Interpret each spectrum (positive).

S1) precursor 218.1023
83.050 10.8 <C5H7O+ loss of C4H9NO4>
84.045 44.1 <C4H6NO+ loss of C5H10O4>
85.029 22.8 <C4H5O2+ loss of C5H11NO3>
96.045 19.5 <C5H6NO+ loss of C4H10O4>
97.029 13.8 <C5H5O2+ loss of C4H11NO3>
98.061 30.5 <C5H8NO+ loss of C4H8O4>
99.045 10.5 <C5H7O2+ loss of C4H9NO3>
111.045 23.7 <C6H7O2+ loss of C3H9NO3>
112.076 11.3 <C6H10NO+ loss of C3H6O4>
114.055 10.8 <C5H8NO2+ loss of C4H8O3>
116.071 9.0 <C5H10NO2+ loss of C4H6O3>
126.055 80.1 <C6H8NO2+ loss of C3H8O3>
138.055 100.0 <C7H8NO2+ loss of C2H8O3>
140.071 36.0 <C7H10NO2+ loss of C2H6O3>
141.055 10.8 <C7H9O3+ loss of C2H7NO2>
144.066 14.7 <C6H10NO3+ loss of C3H6O2>
158.082 27.0 <C7H12NO3+ loss of C2H4O2>
168.066 24.3 <C8H10NO3+ loss of CH6O2>
182.081 18.2 <C9H12NO3+ loss of 2 H2O>
186.076 8.6 <C8H12NO4+ loss of CH4O>
200.092 21.3 <C9H14NO4+ loss of H2O>
218.101 31.6 <precursor>
-> Ion formula C9H16NO5+; adduct and structure open. Elutes at 52 s.

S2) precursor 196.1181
75.045 100.0 <C3H7O2+ loss of C4H11NO3>
83.050 12.8 <C5H7O+ loss of C2H11NO4>
85.029 57.3 <C4H5O2+ loss of C3H13NO3>
87.045 59.5 <C4H7O2+ loss of C3H11NO3>
97.029 6.1 <C5H5O2+ loss of C2H13NO3>
99.045 17.8 <C5H7O2+ loss of C2H11NO3>
101.060 31.2 <C5H9O2+ loss of C2H9NO3>
111.044 10.5 <C6H7O2+ loss of CH11NO3>
115.039 5.0 <C5H7O3+ loss of C2H11NO2>
129.055 37.4 <C6H9O3+ loss of CH9NO2>
143.070 6.6 <C7H11O3+ loss of 2 H2O + NH3>
146.081 6.4
147.065 13.0 <C6H11O4+ loss of CH7NO>
150.091 6.7
164.057 9.2
178.084 5.2
-> Likely formula C7H14O5 ([M+NH4]+, ion C7H18NO5+). Elutes at 52 s.
Ranked candidates for C7H14O5 [M+NH4]+: 2-(dimethoxymethyl)oxolane-3,4-diol, COC(OC)C1OCC(O)C1O (4%); 5-(hydroxymethyl)-2,4-dimethoxyoxolan-3-ol, COC1OC(CO)C(OC)C1O (3%); 2-(hydroxymethyl)-4,5-dimethoxyoxolan-3-ol, COC1OC(CO)C(O)C1OC (3%); not listed (90%)

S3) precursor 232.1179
83.050 39.7 <C5H7O+ loss of C5H11NO4>
84.045 56.3 <C4H6NO+ loss of C6H12O4>
85.029 59.5 <C4H5O2+ loss of C6H13NO3>
86.061 26.6 <C4H8NO+ loss of C6H10O4>
95.050 100.0 <C6H7O+ loss of C4H11NO4>
98.060 55.8 <C5H8NO+ loss of C5H10O4>
111.044 50.4 <C6H7O2+ loss of C4H11NO3>
125.060 41.5 <C7H9O2+ loss of C3H9NO3>
126.055 66.8 <C6H8NO2+ loss of C4H10O3>
128.071 38.5 <C6H10NO2+ loss of C4H8O3>
137.060 24.0 <C8H9O2+ loss of C2H9NO3>
138.055 29.2 <C7H8NO2+ loss of C3H10O3>
140.071 52.4 <C7H10NO2+ loss of C3H8O3>
152.071 44.4 <C8H10NO2+ loss of C2H8O3>
154.086 36.2 <C8H12NO2+ loss of C2H6O3>
155.070 62.0 <C8H11O3+ loss of C2H7NO2>
158.081 35.7 <C7H12NO3+ loss of C3H6O2>
182.081 32.6 <C9H12NO3+ loss of CH6O2>
200.092 26.1 <C9H14NO4+ loss of CH4O>
208.955 31.1
214.107 80.0 <C10H16NO4+ loss of H2O>
232.116 66.0 <precursor>
-> Ion formula C10H18NO5+; adduct and structure open. Elutes at 53 s.

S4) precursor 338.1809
83.050 9.7 <C5H7O+>
84.045 6.9 <C4H6NO+>
85.029 12.0 <C4H5O2+>
88.076 23.4 <C4H10NO+>
98.060 14.4 <C5H8NO+>
100.076 6.1 <C5H10NO+>
102.055 6.4 <C4H8NO2+>
111.045 7.6 <C6H7O2+>
112.076 8.3 <C6H10NO+>
116.071 8.8 <C5H10NO2+>
118.086 12.2 <C5H12NO2+>
124.076 6.2 <C7H10NO+>
130.086 6.0 <C6H12NO2+>
132.102 7.8 <C6H14NO2+>
142.087 8.8 <C7H12NO2+ loss of C7H16O6>
144.102 6.5 <C7H14NO2+ loss of C7H14O6>
160.097 100.0 <C7H14NO3+ loss of C7H14O5>
174.113 19.0 <C8H16NO3+ loss of C6H12O5>
320.077 7.3
320.120 13.7
320.172 13.7 <C14H26NO7+ loss of H2O>
321.108 15.2
-> Ion formula C14H28NO8+; adduct and structure open. Elutes at 54 s.

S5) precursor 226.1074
75.045 13.5 <C3H7O2+ loss of C8H9NO2>
81.034 15.0 <C5H5O+ loss of C6H11NO3>
84.081 13.4 <C5H10N+ loss of C6H6O4>
85.029 51.1 <C4H5O2+ loss of C7H11NO2>
87.045 29.1 <C4H7O2+ loss of C7H9NO2>
89.060 28.4 <C4H9O2+ loss of C7H7NO2>
97.029 27.1 <C5H5O2+ loss of C6H11NO2>
99.045 41.8 <C5H7O2+ loss of C6H9NO2>
103.076 33.6 <C5H11O2+ loss of C6H5NO2>
105.055 11.8 <C4H9O3+ loss of C7H7NO>
109.029 16.8 <C6H5O2+ loss of C5H11NO2>
111.044 13.2 <C6H7O2+ loss of C5H9NO2>
113.060 19.0 <C6H9O2+ loss of C5H7NO2>
124.039 32.4 <C6H6NO2+ loss of C5H10O2>
127.039 64.9 <C6H7O3+ loss of C5H9NO>
129.055 17.6 <C6H9O3+ loss of C5H7NO>
141.055 24.9 <C7H9O3+ loss of C4H7NO>
145.050 14.0 <C6H9O4+ loss of C5H7N>
159.065 76.7 <C7H11O4+ loss of C4H5N>
177.076 21.5
191.091 17.0
226.107 100.0 <precursor>
-> Formula C11H15NO4 ([M+H]+), rings plus double bonds: 5. No structure assigned. Elutes at 54 s.

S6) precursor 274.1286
79.055 7.6 <C6H7+ loss of C6H13NO6>
81.071 12.5 <C6H9+ loss of C6H11NO6>
88.040 5.0 <C3H6NO2+ loss of C9H14O4>
88.076 11.6 <C4H10NO+ loss of C8H10O5>
93.070 27.9 <C7H9+ loss of C5H11NO6>
97.065 100.0 <C6H9O+ loss of C6H11NO5>
102.092 7.7 <C5H12NO+ loss of C7H8O5>
107.086 34.2 <C8H11+ loss of C4H9NO6>
109.102 26.5 <C8H13+ loss of C4H7NO6>
122.027 9.6
123.117 4.2 <C9H15+ loss of C3H5NO6>
135.117 22.9 <C10H15+ loss of C2H5NO6>
153.127 16.7 <C10H17O+ loss of C2H3NO5>
159.048 7.5
172.097 6.8 <C8H14NO3+ loss of C4H6O3>
256.114 6.6
-> Best ion formula, uncertain: C12H20NO6+. Elutes at 55 s.

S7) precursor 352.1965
83.050 11.2 <C5H7O+>
84.045 9.1 <C4H6NO+>
84.081 9.6 <C5H10N+>
85.029 16.9 <C4H5O2+>
88.076 15.1 <C4H10NO+>
98.061 13.7 <C5H8NO+>
99.044 11.9 <C5H7O2+>
100.076 26.3 <C5H10NO+>
110.061 9.2 <C6H8NO+>
111.044 14.0 <C6H7O2+>
112.076 13.7 <C6H10NO+>
118.087 8.2 <C5H12NO2+>
121.029 8.3 <C7H5O2+>
124.076 8.5 <C7H10NO+>
126.055 14.0 <C6H8NO2+>
128.070 11.1 <C6H10NO2+>
170.081 17.6 <C8H12NO3+ loss of C7H18O5>
174.113 100.0 <C8H16NO3+ loss of C7H14O5>
188.129 9.3 <C9H18NO3+ loss of C6H12O5>
334.098 10.6
334.135 15.7
335.125 18.0
-> Likely formula C15H29NO8 ([M+H]+, ion C15H30NO8+). Elutes at 56 s.

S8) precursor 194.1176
85.061 2.2
86.097 5.4 <C5H12N+ loss of C6H4O2>
107.050 5.1 <C7H7O+ loss of C4H9NO>
135.044 53.8 <C8H7O2+ loss of C3H9N>
148.051 3.8
175.119 4.5
176.106 2.3
194.118 100.0 <precursor>
-> Ion formula C11H16NO2+; adduct and structure open. Elutes at 57 s.
Ranked candidates for C11H16NO2 [M]+: (4-carboxyphenyl)methyl-trimethylazanium, C[N+](C)(C)Cc1ccc(C(=O)O)cc1 (30%); not listed (70%)

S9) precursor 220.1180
82.066 11.5 <C5H8N+ loss of C4H10O5>
83.050 48.4 <C5H7O+ loss of C4H11NO4>
84.045 32.6 <C4H6NO+ loss of C5H12O4>
85.029 65.6 <C4H5O2+ loss of C5H13NO3>
85.065 17.0 <C5H9O+ loss of C4H9NO4>
86.061 16.8 <C4H8NO+ loss of C5H10O4>
99.044 13.2 <C5H7O2+ loss of C4H11NO3>
100.076 12.4 <C5H10NO+ loss of C4H8O4>
110.060 41.7 <C6H8NO+ loss of C3H10O4>
111.044 78.1 <C6H7O2+ loss of C3H11NO3>
113.060 53.0 <C6H9O2+ loss of C3H9NO3>
114.055 11.6 <C5H8NO2+ loss of C4H10O3>
126.055 36.2 <C6H8NO2+ loss of C3H10O3>
128.071 100.0 <C6H10NO2+ loss of C3H8O3>
129.055 24.2 <C6H9O3+ loss of C3H9NO2>
142.086 21.4 <C7H12NO2+ loss of C2H6O3>
146.081 23.6 <C6H12NO3+ loss of C3H6O2>
152.071 28.4 <C8H10NO2+ loss of CH8O3>
160.097 13.5 <C7H14NO3+ loss of C2H4O2>
170.081 69.7 <C8H12NO3+ loss of CH6O2>
188.092 51.3 <C8H14NO4+ loss of CH4O>
202.107 27.0 <C9H16NO4+ loss of H2O>
-> Likely formula C9H17NO5 ([M+H]+, ion C9H18NO5+). Class: Organooxygen compounds. Elutes at 58 s.

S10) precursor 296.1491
85.029 8.2 <C4H5O2+>
87.045 6.1 <C4H7O2+>
88.040 100.0 <C3H6NO2+>
95.050 5.1 <C6H7O+>
97.029 13.2 <C5H5O2+ loss of C10H17NO3>
99.027 6.2
99.044 9.5 <C5H7O2+ loss of C10H15NO3>
109.029 5.4 <C6H5O2+ loss of C9H17NO3>
111.044 7.5 <C6H7O2+ loss of C9H15NO3>
117.037 13.7
127.039 11.2 <C6H7O3+ loss of C9H15NO2>
180.102 6.4 <C10H14NO2+ loss of C5H8O3>
201.076 5.9 <C9H13O5+ loss of C6H9N>
232.097 6.4 <C13H14NO3+ loss of C2H8O2>
248.114 14.6
250.108 6.4 <C13H16NO4+ loss of C2H6O>
250.145 5.1 <C14H20NO3+ loss of CH2O2>
251.103 5.8
278.101 20.7
278.142 6.0
279.099 11.0
279.134 5.4
-> Ion formula C15H22NO5+; adduct and structure open. Elutes at 59 s.

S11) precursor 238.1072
83.050 4.2 <C5H7O+ loss of C7H9NO3>
99.044 8.1 <C5H7O2+ loss of C7H9NO2>
124.076 4.2 <C7H10NO+ loss of C5H6O3>
147.047 5.2
153.054 4.0 <C8H9O3+ loss of C4H7NO>
171.065 8.2 <C8H11O4+ loss of C4H5N>
178.086 100.0 <C10H12NO2+ loss of C2H4O2>
192.101 5.3
220.097 12.3 <C12H14NO3+ loss of H2O>
238.107 100.0 <precursor>
-> Likely formula C12H15NO4 ([M+H]+, ion C12H16NO4+). Elutes at 66 s.

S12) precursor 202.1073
75.045 24.5 <C3H7O2+ loss of C6H9NO2>
83.050 100.0 <C5H7O+ loss of C4H9NO3>
84.045 80.8 <C4H6NO+ loss of C5H10O3>
86.061 50.3 <C4H8NO+ loss of C5H8O3>
98.061 30.3 <C5H8NO+ loss of C4H8O3>
99.045 52.0 <C5H7O2+ loss of C4H9NO2>
100.076 25.4 <C5H10NO+ loss of C4H6O3>
110.060 61.5 <C6H8NO+ loss of C3H8O3>
111.044 62.4 <C6H7O2+ loss of C3H9NO2>
111.055 21.8
114.055 19.8 <C5H8NO2+ loss of C4H8O2>
124.076 36.5 <C7H10NO+ loss of C2H6O3>
125.060 54.4 <C7H9O2+ loss of C2H7NO2>
126.055 39.1 <C6H8NO2+ loss of C3H8O2>
128.071 69.5 <C6H10NO2+ loss of C3H6O2>
142.050 23.0 <C6H8NO3+ loss of C3H8O>
142.086 65.8 <C7H12NO2+ loss of C2H4O2>
143.070 28.4 <C7H11O3+ loss of C2H5NO>
152.071 28.1 <C8H10NO2+ loss of CH6O2>
170.081 34.3 <C8H12NO3+ loss of CH4O>
184.097 27.9 <C9H14NO3+ loss of H2O>
202.107 80.3 <precursor>
-> Ion formula C9H16NO4+; adduct and structure open. Elutes at 67 s.

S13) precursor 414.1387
99.045 23.3 <C5H7O2+>
111.044 16.5 <C6H7O2+>
125.060 20.3 <C7H9O2+>
217.086 16.3 <C13H13O3+ loss of C5H11NO7>
241.086 17.2 <C15H13O3+ loss of C3H11NO7>
243.102 22.9 <C15H15O3+ loss of C3H9NO7>
259.096 23.3
287.092 30.6 <C16H15O5+ loss of C2H9NO5>
305.102 25.4 <C16H17O6+ loss of C2H7NO4>
315.087 28.5 <C17H15O6+ loss of CH9NO4>
333.098 48.2 <C17H17O7+ loss of CH7NO3>
343.081 23.4
350.128 16.2
351.111 28.1
361.093 52.2 <C18H17O8+ loss of 2 H2O + NH3>
361.130 15.9
378.082 22.3
378.123 15.5
379.066 15.2
379.103 100.0 <C18H19O9+ loss of H2O + NH3>
397.117 85.0
414.136 30.2 <precursor>
-> Likely formula C18H20O10 ([M+NH4]+, ion C18H24NO10+). Elutes at 69 s.

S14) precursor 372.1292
85.029 53.9 <C4H5O2+>
87.045 31.6 <C4H7O2+>
97.029 20.8 <C5H5O2+>
99.045 32.4 <C5H7O2+>
111.045 30.2 <C6H7O2+>
127.039 25.0 <C6H7O3+>
229.086 20.3 <C14H13O3+ loss of C2H9NO6>
245.080 35.2
247.097 20.3 <C14H15O4+ loss of C2H7NO5>
263.092 27.8 <C14H15O5+ loss of C2H7NO4>
273.077 38.2 <C15H13O5+ loss of CH9NO4>
273.112 22.9
291.088 55.5 <C15H15O6+ loss of CH7NO3>
308.077 20.4 <C14H14NO7+ loss of C2H8O2>
308.114 25.3 <C15H18NO6+ loss of CH2O2 + H2O>
309.099 54.3
319.083 59.3 <C16H15O7+ loss of 2 H2O + NH3>
319.118 24.1
336.109 26.4 <C16H18NO7+ loss of 2 H2O>
337.094 96.0
354.114 30.6
355.103 100.0 <C16H19O9+ loss of NH3>
-> Ion formula C16H22NO9+; adduct and structure open. Elutes at 70 s.

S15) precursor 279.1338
99.044 3.5 <C5H7O2+ loss of C9H12N2O2>
125.060 3.9 <C7H9O2+ loss of C7H10N2O2>
147.092 5.8 <C9H11N2+ loss of C5H8O4>
149.024 8.6 <C8H5O3+ loss of C6H14N2O>
157.086 9.9 <C8H13O3+ loss of C6H6N2O>
163.087 3.6 <C9H11N2O+ loss of C5H8O3>
202.108 2.8 <C9H16NO4+ loss of C5H3N>
216.066 2.3 <C12H10NO3+ loss of C2H9NO>
216.123 6.8
217.097 2.7 <C12H13N2O2+ loss of C2H6O2>
217.134 2.5 <C13H17N2O+ loss of CH2O3>
219.057 3.6
233.092 3.8
233.129 3.8 <C13H17N2O2+ loss of CH2O2>
234.112 2.4
235.108 2.9 <C12H15N2O3+ loss of C2H4O>
235.144 3.8 <C13H19N2O2+ loss of CO2>
243.112 2.7
261.088 9.9
261.124 14.2 <C14H17N2O3+ loss of H2O>
262.109 2.7 <C14H16NO4+ loss of NH3>
279.136 100.0 <precursor>
-> Ion formula C14H19N2O4+; adduct and structure open. Elutes at 73 s.

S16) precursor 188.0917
82.066 7.3 <C5H8N+ loss of C3H6O4>
83.050 17.4 <C5H7O+ loss of C3H7NO3>
84.045 100.0 <C4H6NO+ loss of C4H8O3>
85.029 11.5 <C4H5O2+ loss of C4H9NO2>
86.061 14.3 <C4H8NO+ loss of C4H6O3>
96.045 5.6 <C5H6NO+ loss of C3H8O3>
98.061 4.7 <C5H8NO+ loss of C3H6O3>
100.076 7.6 <C5H10NO+ loss of C3H4O3>
110.060 14.6 <C6H8NO+ loss of C2H6O3>
111.044 33.5 <C6H7O2+ loss of C2H7NO2>
114.055 16.4 <C5H8NO2+ loss of C3H6O2>
126.055 49.8 <C6H8NO2+ loss of C2H6O2>
128.071 86.9 <C6H10NO2+ loss of C2H4O2>
129.055 4.9 <C6H9O3+ loss of C2H5NO>
142.086 4.5 <C7H12NO2+ loss of CH2O2>
146.081 29.5 <C6H12NO3+ loss of C2H2O>
152.071 5.7 <C8H10NO2+ loss of 2 H2O>
156.066 12.1 <C7H10NO3+ loss of CH4O>
170.081 23.8 <C8H12NO3+ loss of H2O>
188.092 28.8 <precursor>
-> Ion formula C8H14NO4+; adduct and structure open. Class: Organooxygen compounds. Elutes at 74 s.

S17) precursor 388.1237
175.076 17.6 <C11H11O2+>
201.091 17.4 <C13H13O2+ loss of C3H9NO8>
215.071 19.8 <C13H11O3+ loss of C3H11NO7>
217.087 33.0 <C13H13O3+ loss of C3H9NO7>
233.081 16.9 <C13H13O4+ loss of C3H9NO6>
245.081 21.3 <C14H13O4+ loss of C2H9NO6>
261.076 39.1 <C14H13O5+ loss of C2H9NO5>
271.062 17.1 <C15H11O5+ loss of CH11NO5>
271.097 21.9
279.087 18.6 <C14H15O6+ loss of C2H7NO4>
289.076 37.4
289.107 36.1
307.082 70.3 <C15H15O7+ loss of CH7NO3>
307.118 31.4
317.066 23.7 <C16H13O7+ loss of H9NO3>
317.102 27.1
325.093 48.8 <C15H17O8+ loss of CH5NO2>
335.077 63.0 <C16H15O8+ loss of 2 H2O + NH3>
335.114 47.5
353.088 100.0 <C16H17O9+ loss of H2O + NH3>
353.127 35.6
371.094 50.1
-> Likely formula C16H18O10 ([M+NH4]+, ion C16H22NO10+). Elutes at 76 s.

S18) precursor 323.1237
133.101 2.7
143.086 2.3 <C11H11+ loss of C4H8N2O6>
162.092 3.2 <C10H12NO+ loss of C5H7NO5>
173.096 2.7 <C12H13O+ loss of C3H6N2O5>
189.090 2.5
216.102 3.6 <C13H14NO2+ loss of C2H5NO4>
233.129 3.0 <C13H17N2O2+ loss of C2H2O4>
243.113 2.4 <C14H15N2O2+ loss of CH4O4>
259.107 6.8 <C11H17NO6+•>
260.092 2.9 <C14H14NO4+ loss of CH5NO2>
261.124 7.8 <C14H17N2O3+ loss of CH2O3>
263.103 4.5 <C13H15N2O4+ loss of C2H4O2>
277.118 11.2 <C14H17N2O4+ loss of CH2O2>
278.105 3.6
279.135 3.8 <C14H19N2O4+ loss of CO2>
287.103 8.8 <C15H15N2O4+ loss of 2 H2O>
288.086 3.6
305.078 3.2
305.113 34.3 <C15H17N2O5+ loss of H2O>
305.150 9.9
306.100 5.9
323.124 100.0 <precursor>
-> Ion formula C15H19N2O6+; adduct and structure open. Elutes at 78 s.

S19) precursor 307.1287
85.029 1.4 <C4H5O2+>
109.065 1.2 <C7H9O+ loss of C8H10N2O4>
110.060 1.5 <C6H8NO+ loss of C9H11NO4>
190.086 1.2
217.099 1.3
219.113 1.3 <C12H15N2O2+ loss of C3H4O3>
243.112 1.5
245.129 4.8 <C14H17N2O2+ loss of CH2O3>
246.113 1.3 <C14H16NO3+ loss of CH3NO2>
247.111 1.3
261.086 1.4
261.124 4.2 <C14H17N2O3+ loss of CH2O2>
263.103 1.7 <C13H15N2O4+ loss of C2H4O>
263.140 2.7 <C14H19N2O3+ loss of CO2>
265.119 1.4 <C13H17N2O4+ loss of C2H2O>
271.107 2.7
279.135 1.2 <C14H19N2O4+ loss of CO>
289.082 3.8
289.119 17.9 <C15H17N2O4+ loss of H2O>
289.154 3.3
290.103 2.8 <C15H16NO5+ loss of NH3>
307.130 100.0 <precursor>
-> Ion formula C15H19N2O5+; adduct and structure open. Elutes at 79 s.

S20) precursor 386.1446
85.029 25.6 <C4H5O2+>
87.045 22.1 <C4H7O2+>
99.044 23.2 <C5H7O2+>
111.045 33.3 <C6H7O2+>
155.034 22.3 <C7H7O4+>
241.085 26.0
259.098 29.2 <C15H15O4+ loss of C2H9NO5>
287.092 57.7 <C16H15O5+ loss of CH9NO4>
305.066 23.9 <C15H13O7+ loss of C2H11NO2>
305.103 62.5 <C16H17O6+ loss of CH7NO3>
322.094 28.6 <C15H16NO7+ loss of C2H8O2>
323.077 29.2 <C15H15O8+ loss of C2H9NO>
323.115 44.4
333.060 27.7
333.098 67.6 <C17H17O7+ loss of 2 H2O + NH3>
350.088 26.6
351.071 47.1
351.110 100.0 <C17H19O8+ loss of H2O + NH3>
368.093 30.4
368.136 23.7 <C17H22NO8+ loss of H2O>
369.084 34.6
369.125 68.6
-> Ion formula C17H24NO9+; adduct and structure open. Elutes at 80 s.

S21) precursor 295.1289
84.081 4.3 <C5H10N+>
86.097 3.6 <C5H12N+>
120.081 5.3 <C8H10N+ loss of C6H9NO5>
136.076 3.3 <C8H10NO+ loss of C6H9NO4>
147.079 3.1
188.107 3.5 <C12H14NO+ loss of C2H5NO4>
206.118 3.6 <C12H16NO2+ loss of C2H3NO3>
231.113 6.9 <C13H15N2O2+ loss of CH2O2 + H2O>
232.097 4.7 <C13H14NO3+ loss of CH5NO2>
233.127 5.7
234.112 4.7 <C13H16NO3+ loss of CH3NO2>
235.108 4.1 <C12H15N2O3+ loss of C2H4O2>
249.088 4.3 <C12H13N2O4+ loss of C2H6O>
249.125 10.3
251.139 4.0 <C13H19N2O3+ loss of CO2>
259.108 8.2 <C14H15N2O3+ loss of 2 H2O>
260.092 3.4 <C14H14NO4+ loss of H2O + NH3>
277.082 9.2
277.119 31.9 <C14H17N2O4+ loss of H2O>
277.154 4.7
278.104 6.3
295.130 100.0 <precursor>
-> Ion formula C14H19N2O5+; adduct and structure open. Elutes at 82 s.

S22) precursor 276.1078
84.045 5.1 <C4H6NO+ loss of C7H12O6>
96.045 6.3 <C5H6NO+ loss of C6H12O6>
98.061 8.2 <C5H8NO+ loss of C6H10O6>
99.044 4.1 <C5H7O2+ loss of C6H11NO5>
126.055 17.3 <C6H8NO2+ loss of C5H10O5>
138.055 100.0 <C7H8NO2+ loss of C4H10O5>
144.066 20.7 <C6H10NO3+ loss of C5H8O4>
168.066 12.4 <C8H10NO3+ loss of C3H8O4>
186.076 7.8 <C8H12NO4+ loss of C3H6O3>
-> Ion formula C11H18NO7+; adduct and structure open. Elutes at 83 s.

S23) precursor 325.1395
124.076 5.7 <C7H10NO+>
140.071 4.3 <C7H10NO2+ loss of C8H11NO4>
154.050 4.7 <C7H8NO3+ loss of C8H13NO3>
168.066 4.7 <C8H10NO3+ loss of C7H11NO3>
218.081 4.3 <C12H12NO3+ loss of C3H9NO3>
251.140 6.5 <C13H19N2O3+ loss of C2H2O3>
261.123 6.9 <C14H17N2O3+ loss of CH2O2 + H2O>
262.108 5.3 <C14H16NO4+ loss of CH5NO2>
263.103 6.4 <C13H15N2O4+ loss of C2H6O2>
263.139 5.0 <C14H19N2O3+ loss of CH2O3>
265.119 5.9 <C13H17N2O4+ loss of C2H4O2>
279.097 7.6
279.134 11.3 <C14H19N2O4+ loss of CH2O2>
280.120 6.1
289.118 12.7
290.104 6.2
307.092 21.5
307.129 36.7 <C15H19N2O5+ loss of H2O>
307.166 5.1
308.078 4.5
308.117 12.4
325.141 100.0 <precursor>
-> Ion formula C15H21N2O6+; adduct and structure open. Elutes at 84 s.

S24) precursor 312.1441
80.050 5.4 <C5H6N+>
95.086 8.2 <C7H11+>
126.055 6.0 <C6H8NO2+ loss of C9H14O4>
133.101 6.6
152.071 6.1 <C8H10NO2+ loss of C7H12O4>
161.096 9.3 <C11H13O+ loss of C4H9NO5>
175.112 6.4 <C12H15O+ loss of C3H7NO5>
180.089 6.9
193.122 6.8 <C12H17O2+ loss of C3H5NO4>
202.123 5.6 <C13H16NO+ loss of C2H6O5>
203.107 9.3 <C13H15O2+ loss of C2H7NO4>
220.132 8.6
248.090 7.7
248.129 11.1 <C14H18NO3+ loss of CH2O2 + H2O>
266.104 5.9 <C13H16NO5+ loss of C2H6O>
266.139 38.3 <C14H20NO4+ loss of CH2O2>
267.133 5.4
276.083 6.7
294.094 17.7
294.138 12.6
295.128 11.9
312.145 100.0 <precursor>
-> Likely formula C15H21NO6 ([M+H]+, ion C15H22NO6+). Elutes at 84 s.
Ranked candidates for C15H21NO6 [M+H]+: Domoic acid, CC(=CC=CC(C)C(=O)O)C1CNC(C(=O)O)C1CC(=O)O (11%); not listed (89%)

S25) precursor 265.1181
110.060 2.2 <C6H8NO+ loss of C7H9NO3>
111.044 3.9 <C6H7O2+ loss of C7H10N2O2>
122.071 2.7
124.076 2.0 <C7H10NO+ loss of C6H7NO3>
126.055 7.1 <C6H8NO2+ loss of C7H9NO2>
128.071 5.3 <C6H10NO2+ loss of C7H7NO2>
152.070 2.0 <C8H10NO2+ loss of C5H7NO2>
170.081 16.7 <C8H12NO3+ loss of C5H5NO>
177.104 1.8 <C10H13N2O+ loss of C3H4O3>
188.092 12.8 <C8H14NO4+ loss of C5H3N>
203.118 1.8 <C12H15N2O+ loss of CH2O3>
219.115 6.0
220.097 2.7 <C12H14NO3+ loss of CH3NO>
221.092 2.3 <C11H13N2O3+ loss of C2H4O>
221.128 5.3 <C12H17N2O2+ loss of CO2>
229.097 3.2 <C13H13N2O2+ loss of 2 H2O>
237.124 2.5 <C12H17N2O3+ loss of CO>
247.073 2.7
247.108 21.2 <C13H15N2O3+ loss of H2O>
247.144 6.8
248.091 4.8
265.121 100.0 <precursor>
-> Ion formula C13H17N2O4+; adduct and structure open. Possibly formed in the source. Elutes at 87 s.

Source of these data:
Source given for the study: environmental samples
Instrument: Q Exactive
Preparation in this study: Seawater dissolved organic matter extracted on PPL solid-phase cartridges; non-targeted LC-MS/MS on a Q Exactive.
Study design: Non-targeted LC-MS/MS of solid-phase (PPL) extracts of dissolved organic matter from seawater communities of the California Current Ecosystem, sampled in summer 2019. Runs are field samples with pooled QC and blank injections.
This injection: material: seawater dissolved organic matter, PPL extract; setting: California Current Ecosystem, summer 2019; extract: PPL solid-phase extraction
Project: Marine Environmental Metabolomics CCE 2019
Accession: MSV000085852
